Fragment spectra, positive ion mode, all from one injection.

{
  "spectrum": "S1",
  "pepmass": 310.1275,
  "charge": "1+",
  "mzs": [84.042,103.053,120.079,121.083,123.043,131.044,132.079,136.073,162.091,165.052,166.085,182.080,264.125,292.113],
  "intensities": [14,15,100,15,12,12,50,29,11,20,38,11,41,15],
  "ion": ["C4H6NO+","C8H7+","C8H10N+ (loss of C7H10O6)","","C7H7O2+ (loss of C8H13NO4)","","C9H10N+ (loss of C6H10O6)","C8H10NO+ (loss of C7H10O5)","C10H12NO+ (loss of C5H8O5)","C9H9O3+ (loss of C6H11NO3)","C9H12NO2+ (loss of C6H8O4)","C9H12NO3+ (loss of C6H8O3)","","C15H18NO5+ (loss of H2O)"]
}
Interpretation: The ion is C15H20NO6+. Confidence 0.99. Observed at 0.5 min.

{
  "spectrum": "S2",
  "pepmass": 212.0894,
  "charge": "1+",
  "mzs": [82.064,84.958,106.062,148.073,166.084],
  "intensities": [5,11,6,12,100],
  "ion": ["C5H8N+ (loss of C5H6O4)","","","C9H10NO+ (loss of CH2O2 + H2O)","C9H12NO2+ (loss of CH2O2)"]
}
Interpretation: C10H14NO4+; most likely C10H13NO4 as [M+H]+. No structure assigned. Confidence 0.94. Observed at 1.1 min.

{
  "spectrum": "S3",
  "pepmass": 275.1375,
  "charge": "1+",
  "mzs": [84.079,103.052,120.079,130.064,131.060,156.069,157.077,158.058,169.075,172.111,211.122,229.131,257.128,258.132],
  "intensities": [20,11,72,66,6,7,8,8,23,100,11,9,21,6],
  "ion": ["C5H10N+ (loss of C10H9NO3)","C8H7+ (loss of C7H12N2O3)","C8H10N+ (loss of C7H9NO3)","C9H8N+ (loss of C6H11NO3)","C8H7N2+ (loss of C7H12O3)","","","C10H8NO+ (loss of C5H11NO2)","C11H9N2+ (loss of C4H10O3)","C12H14N+ (loss of C3H5NO3)","C14H15N2+ (loss of CH2O2 + H2O)","C14H17N2O+ (loss of CH2O2)","C15H17N2O2+ (loss of H2O)",""]
}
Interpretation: Formula C15H18N2O3 ([M+H]+), rings plus double bonds: 8. No structure assigned. Observed at 2.9 min.

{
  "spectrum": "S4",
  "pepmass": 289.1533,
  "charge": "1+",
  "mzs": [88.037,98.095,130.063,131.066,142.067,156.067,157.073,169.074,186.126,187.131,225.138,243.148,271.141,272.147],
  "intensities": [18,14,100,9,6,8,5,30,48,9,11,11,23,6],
  "ion": ["C3H6NO2+","C6H12N+ (loss of C10H9NO3)","C9H8N+ (loss of C7H13NO3)","","","","C10H9N2+ (loss of C6H12O3)","C11H9N2+ (loss of C5H12O3)","C13H16N+ (loss of C3H5NO3)","","C15H17N2+ (loss of CH2O2 + H2O)","C15H19N2O+ (loss of CH2O2)","C16H19N2O2+ (loss of H2O)",""]
}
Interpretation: C16H21N2O3+; most likely C16H20N2O3 as [M+H]+. No structure assigned. Likely class: Carboxylic acids and derivatives. Confidence 0.96. Observed at 3.4 min.

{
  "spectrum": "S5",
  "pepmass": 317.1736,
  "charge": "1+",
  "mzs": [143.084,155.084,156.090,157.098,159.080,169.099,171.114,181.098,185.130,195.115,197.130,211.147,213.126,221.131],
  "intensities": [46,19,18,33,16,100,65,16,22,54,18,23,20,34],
  "ion": ["C11H11+ (loss of C8H14O4)","C12H11+ (loss of C7H14O4)","","C12H13+ (loss of C7H12O4)","C11H11O+ (loss of C8H14O3)","C13H13+ (loss of C6H12O4)","C13H15+ (loss of C6H10O4)","C14H13+ (loss of C5H12O4)","C14H17+ (loss of C5H8O4)","C15H15+ (loss of C4H10O4)","C15H17+ (loss of C4H8O4)","C16H19+ (loss of C3H6O4)","C15H17O+ (loss of C4H8O3)","C17H17+ (loss of C2H8O4)"]
}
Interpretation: The ion is C19H25O4+. Confidence 0.99. Observed at 3.6 min.
Possible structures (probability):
- Cc1ccc2c(c1)C=CC(CO)C2CCC1CC(O)CC(=O)O1 as [M+H]+: 0.07
- CC1C=Cc2cc(CO)ccc2C1CCC(O)CC(O)CC(=O)O as [M+H-H2O]+: 0.04
- other: 0.89

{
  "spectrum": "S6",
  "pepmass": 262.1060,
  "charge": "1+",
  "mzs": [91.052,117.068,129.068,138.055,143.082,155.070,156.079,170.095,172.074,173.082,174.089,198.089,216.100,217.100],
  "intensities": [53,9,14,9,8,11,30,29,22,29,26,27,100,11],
  "ion": ["C7H7+ (loss of C7H9NO4)","C9H9+ (loss of C5H7NO4)","C10H9+ (loss of C4H7NO4)","C7H8NO2+ (loss of C7H8O2)","C11H11+ (loss of C3H5NO4)","C8H11O3+ (loss of C6H5NO)","C11H10N+ (loss of C3H6O4)","C12H12N+ (loss of C2H4O4)","C11H10NO+ (loss of C3H6O3)","","C11H12NO+ (loss of C3H4O3)","C13H12NO+ (loss of CH2O2 + H2O)","C13H14NO2+ (loss of CH2O2)",""]
}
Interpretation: C14H16NO4+; most likely C14H15NO4 as [M+H]+. No structure assigned. Confidence 0.91. Observed at 3.7 min.

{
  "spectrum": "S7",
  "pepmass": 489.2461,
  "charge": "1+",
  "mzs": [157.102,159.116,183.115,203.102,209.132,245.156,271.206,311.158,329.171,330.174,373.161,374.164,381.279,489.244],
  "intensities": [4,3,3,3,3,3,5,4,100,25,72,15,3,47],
  "ion": ["","","","","","","","C18H24NaO3+ (loss of C7H14O5)","","","C19H26NaO6+ (loss of C6H12O2)","","","precursor"]
}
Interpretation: C25H38NaO8+; most likely C25H38O8 as [M+Na]+. No structure assigned. Confidence 0.94. Observed at 4.8 min.
Possible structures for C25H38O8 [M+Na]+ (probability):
- CCC(C)(C)C(=O)OC1CC(C(=O)O)C=C2C=CC(C)C(CCC(O)CC(O)CC(=O)O)C21: 0.24
- other: 0.76

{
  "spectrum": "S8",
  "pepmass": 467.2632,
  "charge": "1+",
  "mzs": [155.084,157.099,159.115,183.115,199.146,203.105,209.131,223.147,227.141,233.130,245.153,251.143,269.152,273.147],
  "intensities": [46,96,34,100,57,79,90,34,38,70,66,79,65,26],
  "ion": ["C12H11+","C12H13+","C12H15+","C14H15+","C15H19+","C13H15O2+","C16H17+","C17H19+","C16H19O+","C18H17+","C16H21O2+","C18H19O+","","C17H21O3+ (loss of C8H18O5)"]
}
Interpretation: C25H39O8+; most likely C25H38O8 as [M+H]+. No structure assigned. Confidence 0.96. Observed at 4.8 min.

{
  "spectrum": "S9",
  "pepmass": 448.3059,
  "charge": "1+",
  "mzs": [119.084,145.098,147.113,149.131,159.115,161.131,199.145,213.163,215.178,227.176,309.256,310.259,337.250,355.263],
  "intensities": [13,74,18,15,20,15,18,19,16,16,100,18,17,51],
  "ion": ["C9H11+","C11H13+","","C11H17+","C12H15+","C12H17+","C15H19+","C16H21+","C16H23+","C17H23+","C23H33+ (loss of C3H9NO5)","","C24H33O+ (loss of C2H9NO4)","C24H35O2+ (loss of C2H7NO3)"]
}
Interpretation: C26H42NO5+; most likely C26H41NO5 as [M+H]+. No structure assigned. Likely class: Steroids and steroid derivatives. Confidence 0.92. Observed at 5.0 min.
Possible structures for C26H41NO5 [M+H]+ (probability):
- CC(CCC(=O)NCC(=O)O)C1CCC2C3CCC4CC(O)CCC4(C)C3CC(=O)C12C (in silico): 0.12
- other: 0.88

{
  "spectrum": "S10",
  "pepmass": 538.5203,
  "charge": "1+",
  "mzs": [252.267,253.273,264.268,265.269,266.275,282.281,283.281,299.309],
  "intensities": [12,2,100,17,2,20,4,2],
  "ion": ["C17H34N+","","C18H34N+","","","","",""]
}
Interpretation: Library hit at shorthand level: Cer 18:1;O2/16:0 | C34H67NO3 | [M+H]+. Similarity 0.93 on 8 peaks. Observed at 10.6 min.

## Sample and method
Sample origin: Homo sapiens
Acquired on: maXis
Preparation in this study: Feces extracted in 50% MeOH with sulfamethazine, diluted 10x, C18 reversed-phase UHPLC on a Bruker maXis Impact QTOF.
Material: feces
Clinical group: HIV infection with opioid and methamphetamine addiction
Extract: 50% methanol
Method: C18 RP-UHPLC, Bruker maXis Impact
Treatment: no buffer
Data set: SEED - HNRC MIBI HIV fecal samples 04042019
